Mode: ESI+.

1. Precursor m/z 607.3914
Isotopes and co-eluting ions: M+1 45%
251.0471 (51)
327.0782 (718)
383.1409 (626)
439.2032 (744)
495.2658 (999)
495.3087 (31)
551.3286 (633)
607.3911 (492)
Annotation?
Likely formula C38H55O4P ([M+H]+, ion C38H56O4P+). Likely class: Organic phosphoric acids and derivatives. Retention 662 s. Collision energy 35.
Chance of each structure for C38H55O4P [M+H]+: CC(C)(C)c1ccc(OP(=O)(Oc2ccc(C(C)(C)C)cc2C(C)(C)C)Oc2ccc(C(C)(C)C)cc2C(C)(C)C)cc1 (in silico) 15%; (2-tert-butylphenyl) bis(2,4-ditert-butylphenyl) phosphate, CC(C)(C)c1ccc(OP(=O)(Oc2ccccc2C(C)(C)C)Oc2ccc(C(C)(C)C)cc2C(C)(C)C)c(C(C)(C)C)c1 14%; none of these 71%
Annotated peaks: 607.3911 precursor; 551.3286 C34H48O4P+ (loss of C4H8); 495.2658 C30H40O4P+; 439.2032 C26H32O4P+; 383.1409 C22H24O4P+; 327.0782 C18H16O4P+; 251.0471 C12H12O4P+

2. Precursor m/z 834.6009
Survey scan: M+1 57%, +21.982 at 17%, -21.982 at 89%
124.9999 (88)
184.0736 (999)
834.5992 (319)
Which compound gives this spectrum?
Lipid: PC 40:6 (C48H84NO8P, [M+H]+). Only the total of carbons and double bonds is known. Retention 532 s. Collision energy 35.
Annotated peaks: 834.5992 precursor; 184.0736 C5H15NO4P+; 124.9999 C2H6O4P+

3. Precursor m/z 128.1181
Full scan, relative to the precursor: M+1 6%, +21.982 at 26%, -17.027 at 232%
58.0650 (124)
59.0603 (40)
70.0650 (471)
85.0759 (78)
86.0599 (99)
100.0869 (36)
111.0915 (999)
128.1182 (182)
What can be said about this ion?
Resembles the [M+H]+ spectrum of 1-Methylhistamine (Cn1cnc(CCN)c1, m/z 126.1026); the precursor differs by +H2. So [M+H]+ of C6H13N3. The link is tentative. Retention 543 s. Collision energy 35.
Annotated peaks: 128.1182 precursor; 111.0915 C6H11N2+ (loss of NH3); 70.0650 C4H8N+ (loss of C2H6N2); 58.0650 C3H8N+ (loss of C3H6N2)

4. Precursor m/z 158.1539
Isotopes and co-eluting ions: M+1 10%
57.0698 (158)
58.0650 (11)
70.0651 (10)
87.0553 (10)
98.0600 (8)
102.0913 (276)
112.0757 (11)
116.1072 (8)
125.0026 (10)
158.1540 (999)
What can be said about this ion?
Likely formula C9H19NO ([M+H]+, ion C9H20NO+). Retention 454 s. Collision energy 35.
Annotated peaks: 158.1540 precursor; 102.0913 C5H12NO+ (loss of C4H8); 58.0650 C3H8N+; 57.0698 C4H9+

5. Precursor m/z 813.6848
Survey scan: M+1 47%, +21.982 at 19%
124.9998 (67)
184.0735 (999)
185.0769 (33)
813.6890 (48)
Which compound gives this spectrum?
Likely formula C47H93N2O6P ([M+H]+, ion C47H94N2O6P+). Likely class: Sphingolipids. Retention 716 s. Collision energy 35.
Annotated peaks: 813.6890 precursor; 184.0735 C5H15NO4P+; 124.9998 C2H6O4P+

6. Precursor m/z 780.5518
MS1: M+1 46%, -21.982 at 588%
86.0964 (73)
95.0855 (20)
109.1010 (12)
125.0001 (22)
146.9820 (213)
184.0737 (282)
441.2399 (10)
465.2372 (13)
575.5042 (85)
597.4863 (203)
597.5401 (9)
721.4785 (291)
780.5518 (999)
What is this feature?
Ion formula C42H80NNaO8P+; adduct and structure open. Likely class: Glycerophospholipids. Retention 557 s. Collision energy 35.
Annotated peaks: 780.5518 precursor; 721.4785 C39H71NaO8P+ (loss of C3H9N); 575.5042 C37H67O4+; 465.2372 C23H39NaO6P+; 146.9820 C2H5NaO4P+; 95.0855 C7H11+; 86.0964 C5H12N+

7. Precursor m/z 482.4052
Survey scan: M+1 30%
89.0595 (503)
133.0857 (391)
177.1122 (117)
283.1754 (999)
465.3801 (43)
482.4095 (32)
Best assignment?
Likely formula C25H52O7 ([M+NH4]+, ion C25H56NO7+). Likely class: Organooxygen compounds. Retention 597 s. Collision energy 35.
Chance of each structure for C25H52O7 [M+NH4]+: CCCCCCCCCCCCCOCCOCCOCCOCCOCCOCCO 28%; CCCCCCCCCCCC(C)OCCOCCOCCOCCOCCOCCO (in silico) 6%; none of these 66%
Annotated peaks: 482.4095 precursor; 283.1754 C12H27O7+

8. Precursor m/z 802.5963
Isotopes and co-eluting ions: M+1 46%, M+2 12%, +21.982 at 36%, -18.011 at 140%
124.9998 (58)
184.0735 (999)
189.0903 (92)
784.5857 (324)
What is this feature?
Lipid PC 36:2;O (C44H84NO9P, [M+H]+); chains and positions are not fixed. Retention 716 s. Collision energy 35.
Annotated peaks: 784.5857 C44H83NO8P+ (loss of H2O); 189.0903 C12H13O2+; 184.0735 C5H15NO4P+; 124.9998 C2H6O4P+

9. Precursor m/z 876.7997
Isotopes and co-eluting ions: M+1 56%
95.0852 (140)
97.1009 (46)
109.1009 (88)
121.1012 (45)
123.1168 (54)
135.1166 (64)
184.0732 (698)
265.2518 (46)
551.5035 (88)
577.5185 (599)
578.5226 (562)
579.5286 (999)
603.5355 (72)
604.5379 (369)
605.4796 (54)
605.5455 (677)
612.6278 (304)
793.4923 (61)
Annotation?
Precursor ion composition C55H106NO6+; no structure assigned. Retention 712 s. Collision energy 35.
Annotated peaks: 612.6278 C39H82NO3+; 603.5355 C39H71O4+; 577.5185 C37H69O4+; 551.5035 C35H67O4+; 265.2518 C18H33O+; 184.0732 C9H12O4+•; 135.1166 C10H15+; 123.1168 C9H15+; 121.1012 C9H13+; 109.1009 C8H13+; 97.1009 C7H13+; 95.0852 C7H11+

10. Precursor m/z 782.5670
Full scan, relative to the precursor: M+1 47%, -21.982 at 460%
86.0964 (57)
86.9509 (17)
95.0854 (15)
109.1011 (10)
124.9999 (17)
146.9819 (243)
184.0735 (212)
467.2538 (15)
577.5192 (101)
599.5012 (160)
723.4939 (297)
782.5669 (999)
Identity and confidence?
Lipid PC 34:1 (C42H82NO8P, [M+Na]+); chains and positions are not fixed. Retention 716 s. Collision energy 35.
Annotated peaks: 782.5669 precursor; 723.4939 C39H73NaO8P+ (loss of C3H9N); 577.5192 C37H69O4+; 467.2538 C23H41NaO6P+; 146.9819 C2H5NaO4P+; 95.0854 C7H11+; 86.0964 C5H12N+

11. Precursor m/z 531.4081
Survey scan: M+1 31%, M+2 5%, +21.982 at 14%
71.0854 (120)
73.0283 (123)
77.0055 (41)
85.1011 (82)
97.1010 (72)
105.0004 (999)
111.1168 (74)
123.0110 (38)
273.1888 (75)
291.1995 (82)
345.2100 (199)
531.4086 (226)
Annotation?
Likely formula C30H58O5S ([M+H]+, ion C30H59O5S+). Likely class: Carboxylic acids and derivatives. Retention 659 s. Collision energy 35.
Chance of each structure for C30H58O5S [M+H]+: Didodecyl 3,3'-sulphinylbispropionate, CCCCCCCCCCCCOC(=O)CC[S+]([O-])CCC(=O)OCCCCCCCCCCCC 44%; CCCCCCCCCCCCOC(=O)CCSCCC(=O)OCCCCCCC(O)CCCCC 4%; CCCCCCCCCCCCOC(=O)CCSCC(O)C(=O)OCCCCCCCCCCCC 3%; CCCCCCCCCCCCOC(=O)CCSCCC(=O)OCCCCCCCCCCCCO (in silico) 3%; none of these 46%
Annotated peaks: 531.4086 precursor; 345.2100 C18H33O4S+; 291.1995 C15H31O3S+; 273.1888 C15H29O2S+; 111.1168 C8H15+; 105.0004 C3H5O2S+; 97.1010 C7H13+; 85.1011 C6H13+; 77.0055 C2H5OS+; 73.0283 C3H5O2+; 71.0854 C5H11+

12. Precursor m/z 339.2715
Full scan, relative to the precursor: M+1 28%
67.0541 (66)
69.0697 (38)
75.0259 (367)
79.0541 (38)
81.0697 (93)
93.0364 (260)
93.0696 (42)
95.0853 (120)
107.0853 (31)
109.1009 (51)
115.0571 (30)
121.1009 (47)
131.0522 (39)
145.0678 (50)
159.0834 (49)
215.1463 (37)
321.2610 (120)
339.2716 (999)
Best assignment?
Precursor ion composition C21H39OS+; no structure assigned. Retention 558 s. Collision energy 35.
Annotated peaks: 339.2716 precursor; 321.2610 C21H37S+ (loss of H2O); 215.1463 C12H23OS+; 159.0834 C8H15OS+; 145.0678 C7H13OS+; 131.0522 C6H11OS+; 121.1009 C9H13+; 115.0571 C6H11S+; 109.1009 C8H13+; 107.0853 C8H11+; 95.0853 C7H11+; 93.0696 C7H9+; 93.0364 C3H9OS+; 81.0697 C6H9+; 79.0541 C6H7+; 75.0259 C3H7S+; 69.0697 C5H9+; 67.0541 C5H7+

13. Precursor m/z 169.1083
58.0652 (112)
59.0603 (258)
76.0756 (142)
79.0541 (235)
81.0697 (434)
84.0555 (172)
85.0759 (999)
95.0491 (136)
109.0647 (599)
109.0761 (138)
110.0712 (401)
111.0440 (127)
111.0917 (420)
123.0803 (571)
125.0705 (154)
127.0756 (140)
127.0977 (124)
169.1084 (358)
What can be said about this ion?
Ion formula C7H13N4O+; adduct and structure open. Another ion of the same compound would help confirm this. Retention 675 s. Collision energy 35.
Annotated peaks: 169.1084 precursor; 127.0977 C5H11N4+ (loss of C2H2O); 125.0705 C6H9N2O+ (loss of CH4N2); 111.0917 C6H11N2+ (loss of CH2N2O); 110.0712 C5H8N3+ (loss of C2H5NO); 109.0761 C6H9N2+ (loss of CH4N2O); 85.0759 C4H9N2+ (loss of C3H4N2O); 84.0555 C3H6N3+ (loss of C4H7NO); 76.0756 C3H10NO+ (loss of C4H3N3); 59.0603 C2H7N2+; 58.0652 C3H8N+

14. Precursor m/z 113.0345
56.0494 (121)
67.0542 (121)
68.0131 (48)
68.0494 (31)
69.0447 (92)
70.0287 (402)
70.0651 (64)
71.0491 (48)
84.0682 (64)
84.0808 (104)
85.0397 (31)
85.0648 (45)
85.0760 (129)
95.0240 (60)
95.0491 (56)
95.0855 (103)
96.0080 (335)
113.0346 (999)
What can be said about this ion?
Likely formula C4H4N2O2 ([M+H]+, ion C4H5N2O2+). Retention 894 s. Collision energy 35.
Chance of each structure for C4H4N2O2 [M+H]+: Uracil, O=c1cc[nH]c(=O)[nH]1 37%; none of these 63%
Annotated peaks: 113.0346 precursor; 96.0080 C4H2NO2+ (loss of NH3); 95.0240 C4H3N2O+ (loss of H2O); 85.0397 C3H5N2O+ (loss of CO); 70.0287 C3H4NO+ (loss of HNCO); 69.0447 C3H5N2+ (loss of CO2); 68.0131 C3H2NO+ (loss of CH3NO)

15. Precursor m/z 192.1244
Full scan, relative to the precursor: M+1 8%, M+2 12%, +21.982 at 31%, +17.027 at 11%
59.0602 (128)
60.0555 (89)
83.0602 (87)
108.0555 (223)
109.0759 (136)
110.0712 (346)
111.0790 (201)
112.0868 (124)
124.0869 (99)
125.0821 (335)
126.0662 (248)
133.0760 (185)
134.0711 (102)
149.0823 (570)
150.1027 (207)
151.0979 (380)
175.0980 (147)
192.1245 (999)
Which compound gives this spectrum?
Ion formula C9H14N5+; adduct and structure open. Retention 608 s. Collision energy 35.
Annotated peaks: 192.1245 precursor; 175.0980 C9H11N4+ (loss of NH3); 151.0979 C7H11N4+ (loss of C2H3N); 150.1027 C8H12N3+ (loss of CH2N2); 149.0823 C7H9N4+ (loss of C2H5N); 134.0711 C7H8N3+ (loss of C2H6N2); 133.0760 C8H9N2+ (loss of CH5N3); 125.0821 C5H9N4+ (loss of C4H5N); 124.0869 C6H10N3+ (loss of C3H4N2); 112.0868 C5H10N3+ (loss of C4H4N2); 110.0712 C5H8N3+ (loss of C4H6N2); 109.0759 C6H9N2+ (loss of C3H5N3); 108.0555 C5H6N3+ (loss of C4H8N2); 83.0602 C4H7N2+; 59.0602 C2H7N2+

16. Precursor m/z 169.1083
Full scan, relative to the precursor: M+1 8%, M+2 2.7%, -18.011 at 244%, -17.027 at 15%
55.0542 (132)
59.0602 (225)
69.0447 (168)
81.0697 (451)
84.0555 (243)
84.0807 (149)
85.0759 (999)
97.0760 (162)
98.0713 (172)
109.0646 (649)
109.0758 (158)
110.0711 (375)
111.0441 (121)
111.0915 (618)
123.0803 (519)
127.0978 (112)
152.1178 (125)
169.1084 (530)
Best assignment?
Ion formula C7H13N4O+; adduct and structure open. Another ion of the same compound would help confirm this. Retention 599 s. Collision energy 35.
Annotated peaks: 169.1084 precursor; 127.0978 C5H11N4+ (loss of C2H2O); 111.0915 C6H11N2+ (loss of CH2N2O); 110.0711 C5H8N3+ (loss of C2H5NO); 109.0758 C6H9N2+ (loss of CH4N2O); 98.0713 C4H8N3+ (loss of C3H5NO); 97.0760 C5H9N2+ (loss of C2H4N2O); 85.0759 C4H9N2+ (loss of C3H4N2O); 84.0807 C5H10N+ (loss of C2H3N3O); 84.0555 C3H6N3+ (loss of C4H7NO); 69.0447 C3H5N2+; 59.0602 C2H7N2+; 55.0542 C4H7+

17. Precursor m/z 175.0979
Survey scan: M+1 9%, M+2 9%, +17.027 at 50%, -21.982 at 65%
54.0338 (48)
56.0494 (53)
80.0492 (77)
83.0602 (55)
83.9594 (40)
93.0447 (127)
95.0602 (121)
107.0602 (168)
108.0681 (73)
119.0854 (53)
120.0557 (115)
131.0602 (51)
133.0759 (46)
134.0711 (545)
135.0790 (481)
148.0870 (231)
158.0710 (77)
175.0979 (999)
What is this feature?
Ion formula C9H11N4+; adduct and structure open. Retention 692 s. Collision energy 35.
Annotated peaks: 175.0979 precursor; 158.0710 C9H8N3+ (loss of NH3); 148.0870 C8H10N3+ (loss of HCN); 135.0790 C7H9N3+•; 134.0711 C7H8N3+ (loss of C2H3N); 133.0759 C8H9N2+ (loss of CH2N2); 131.0602 C8H7N2+ (loss of CH4N2); 120.0557 C6H6N3+ (loss of C3H5N); 108.0681 C6H8N2+•; 107.0602 C6H7N2+ (loss of C3H4N2); 95.0602 C5H7N2+ (loss of C4H4N2); 93.0447 C5H5N2+ (loss of C4H6N2); 83.0602 C4H7N2+ (loss of C5H4N2); 80.0492 C5H6N+ (loss of C4H5N3); 56.0494 C3H6N+; 54.0338 C3H4N+

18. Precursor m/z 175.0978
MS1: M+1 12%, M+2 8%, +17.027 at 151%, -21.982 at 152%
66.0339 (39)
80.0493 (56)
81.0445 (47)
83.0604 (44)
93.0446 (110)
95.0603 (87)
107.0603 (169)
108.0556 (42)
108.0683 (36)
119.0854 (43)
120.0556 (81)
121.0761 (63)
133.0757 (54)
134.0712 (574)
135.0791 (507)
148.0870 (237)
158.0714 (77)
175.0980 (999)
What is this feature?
Ion formula C9H11N4+; adduct and structure open. Retention 632 s. Collision energy 35.
Annotated peaks: 175.0980 precursor; 158.0714 C9H8N3+ (loss of NH3); 148.0870 C8H10N3+ (loss of HCN); 135.0791 C7H9N3+•; 134.0712 C7H8N3+ (loss of C2H3N); 133.0757 C8H9N2+ (loss of CH2N2); 121.0761 C7H9N2+ (loss of C2H2N2); 120.0556 C6H6N3+ (loss of C3H5N); 108.0556 C5H6N3+ (loss of C4H5N); 107.0603 C6H7N2+ (loss of C3H4N2); 95.0603 C5H7N2+ (loss of C4H4N2); 93.0446 C5H5N2+ (loss of C4H6N2); 83.0604 C4H7N2+ (loss of C5H4N2); 81.0445 C4H5N2+ (loss of C5H6N2); 80.0493 C5H6N+ (loss of C4H5N3); 66.0339 C4H4N+

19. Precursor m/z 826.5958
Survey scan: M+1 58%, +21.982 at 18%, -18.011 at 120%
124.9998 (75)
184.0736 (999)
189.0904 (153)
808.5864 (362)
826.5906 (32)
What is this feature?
Lipid PC 38:4;O (C46H84NO9P, [M+H]+); chains and positions are not fixed. Retention 533 s. Collision energy 35.
Annotated peaks: 826.5906 precursor; 808.5864 C46H83NO8P+ (loss of H2O); 189.0904 C12H13O2+; 184.0736 C5H15NO4P+; 124.9998 C2H6O4P+

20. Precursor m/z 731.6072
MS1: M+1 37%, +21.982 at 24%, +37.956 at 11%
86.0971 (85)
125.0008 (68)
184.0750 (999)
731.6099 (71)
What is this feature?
Ion formula C41H84N2O6P+; adduct and structure open. Retention 718 s. Collision energy 35.
Annotated peaks: 731.6099 precursor; 184.0750 C12H10NO+; 86.0971 C5H12N+

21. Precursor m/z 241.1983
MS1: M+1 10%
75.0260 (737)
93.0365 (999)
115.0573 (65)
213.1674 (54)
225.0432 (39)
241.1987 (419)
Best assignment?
No confident match or formula. Retention 878 s. Collision energy 35.

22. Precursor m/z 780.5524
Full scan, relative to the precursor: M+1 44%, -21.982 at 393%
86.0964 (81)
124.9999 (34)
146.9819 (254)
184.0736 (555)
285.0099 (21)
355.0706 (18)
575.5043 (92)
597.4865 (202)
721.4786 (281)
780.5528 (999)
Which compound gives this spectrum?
Ion formula C42H80NNaO8P+; adduct and structure open. Likely class: Glycerophospholipids. Retention 716 s. Collision energy 35.
Annotated peaks: 780.5528 precursor; 721.4786 C39H71NaO8P+ (loss of C3H9N); 575.5043 C37H67O4+; 146.9819 C2H5NaO4P+; 86.0964 C5H12N+

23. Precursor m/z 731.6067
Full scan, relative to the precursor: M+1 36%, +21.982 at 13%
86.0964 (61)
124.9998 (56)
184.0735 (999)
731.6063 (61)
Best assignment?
Ion formula C41H84N2O6P+; adduct and structure open. Retention 535 s. Collision energy 35.
Annotated peaks: 731.6063 precursor; 184.0735 C5H15NO4P+; 124.9998 C2H6O4P+; 86.0964 C5H12N+

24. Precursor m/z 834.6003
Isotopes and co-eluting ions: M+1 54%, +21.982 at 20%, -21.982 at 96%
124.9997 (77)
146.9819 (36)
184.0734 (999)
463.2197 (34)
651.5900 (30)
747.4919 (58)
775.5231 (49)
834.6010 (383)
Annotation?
Likely formula C48H84NO8P ([M+H]+, ion C48H85NO8P+). Likely class: Glycerophospholipids. Retention 719 s. Collision energy 35.
Annotated peaks: 834.6010 precursor; 184.0734 C5H15NO4P+; 124.9997 C2H6O4P+

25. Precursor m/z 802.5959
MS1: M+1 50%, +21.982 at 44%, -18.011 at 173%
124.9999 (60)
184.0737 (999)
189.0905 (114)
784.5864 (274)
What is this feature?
Lipid PC 36:2;O (C44H84NO9P, [M+H]+); chains and positions are not fixed. Retention 571 s. Collision energy 35.
Annotated peaks: 784.5864 C44H83NO8P+ (loss of H2O); 189.0905 C12H13O2+; 184.0737 C5H15NO4P+; 124.9999 C2H6O4P+

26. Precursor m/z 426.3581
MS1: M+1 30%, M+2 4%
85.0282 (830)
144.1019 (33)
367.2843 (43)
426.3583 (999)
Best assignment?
Ion formula C25H48NO4+; adduct and structure open. Likely class: Fatty Acyls. Retention 502 s. Collision energy 35.
Annotated peaks: 426.3583 precursor; 367.2843 C22H39O4+ (loss of C3H9N); 144.1019 C7H14NO2+; 85.0282 C4H5O2+

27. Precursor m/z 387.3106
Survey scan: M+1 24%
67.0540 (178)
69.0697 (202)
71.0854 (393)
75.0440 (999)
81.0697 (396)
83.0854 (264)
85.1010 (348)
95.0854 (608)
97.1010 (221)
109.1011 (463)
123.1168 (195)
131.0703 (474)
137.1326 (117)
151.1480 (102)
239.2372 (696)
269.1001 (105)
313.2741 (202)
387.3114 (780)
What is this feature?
Likely formula C22H42O5 ([M+H]+, ion C22H43O5+). Retention 600 s. Collision energy 35.
Chance of each structure for C22H44O6 [M+H-H2O]+: [3-(2,3-dihydroxypropoxy)-2-hydroxypropyl] hexadecanoate, CCCCCCCCCCCCCCCC(=O)OCC(O)COCC(O)CO 5%; none of these 95%
Annotated peaks: 387.3114 precursor; 313.2741 C19H37O3+ (loss of C3H6O2); 239.2372 C16H31O+; 151.1480 C11H19+; 137.1326 C10H17+; 131.0703 C6H11O3+; 123.1168 C9H15+; 109.1011 C8H13+; 97.1010 C7H13+; 95.0854 C7H11+; 85.1010 C6H13+; 83.0854 C6H11+; 81.0697 C6H9+; 75.0440 C3H7O2+; 71.0854 C5H11+; 69.0697 C5H9+; 67.0540 C5H7+

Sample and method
Source: Homo sapiens
MS platform: Thermo Orbitrap Fusion Lumos Tribrid
Sample metadata: method: reversed-phase positive mode; clinical group: leukemia; material: pre-infusion CD19 CAR-T cells; outcome: Long term responders; sample source: CAR-T cells
Study: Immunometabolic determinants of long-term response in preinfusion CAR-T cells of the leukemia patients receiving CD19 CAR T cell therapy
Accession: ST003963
